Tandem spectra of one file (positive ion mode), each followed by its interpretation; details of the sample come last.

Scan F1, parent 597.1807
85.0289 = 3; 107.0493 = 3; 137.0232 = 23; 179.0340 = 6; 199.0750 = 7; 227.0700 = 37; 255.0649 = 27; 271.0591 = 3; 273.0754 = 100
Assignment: The ion is C27H33O15+. Estimated probability 1.00. Retention 3.1 min.
Peak formulas, by exact mass: 273.0754 C15H13O5+ | 255.0649 C15H11O4+ | 227.0700 C14H11O3+ | 199.0750 C13H11O2+ | 179.0340 C9H7O4+ | 137.0232 C7H5O3+

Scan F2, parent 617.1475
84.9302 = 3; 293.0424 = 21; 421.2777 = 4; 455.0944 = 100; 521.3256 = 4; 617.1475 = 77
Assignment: The ion is C27H30NaO15+. Estimated probability 0.99. Retention 3.2 min.
Candidates for C27H30O15 [M+Na]+, with the chance of each: O=c1c(-c2ccc(OC3OC(CO)C(O)C(O)C3O)cc2)coc2cc(OC3OC(CO)C(O)C(O)C3O)cc(O)c12 0.05 | O=C1C(=Cc2ccc(O)c(OC3OC(CO)C(O)C(O)C3O)c2)Oc2cc(OC3OC(CO)C(O)C(O)C3O)ccc21 0.05 | O=c1cc(-c2ccc(OC3OC(CO)C(O)C(O)C3O)cc2)oc2cc(OC3OC(CO)C(O)C(O)C3O)cc(O)c12 0.05 | none of these 0.85
Peak formulas, by exact mass: 617.1475 precursor | 455.0944 C21H20NaO10+ (loss of C6H10O5) | 293.0424 C15H10NaO5+

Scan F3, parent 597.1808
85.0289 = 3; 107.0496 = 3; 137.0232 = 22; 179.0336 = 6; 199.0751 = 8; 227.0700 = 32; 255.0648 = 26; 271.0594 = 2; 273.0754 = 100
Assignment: The ion is C27H33O15+. Estimated probability 1.00. Retention 3.1 min.
Peak formulas, by exact mass: 273.0754 C15H13O5+ | 255.0648 C15H11O4+ | 227.0700 C14H11O3+ | 199.0751 C13H11O2+ | 179.0336 C9H7O4+ | 137.0232 C7H5O3+

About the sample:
Organism or sample type: Baptisia tinctoria
Instrument: Orbitrap Fusion
Setting: botanical garden, adult live plants
Material: flower
Dataset: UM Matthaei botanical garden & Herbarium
Keywords: Plant peptides
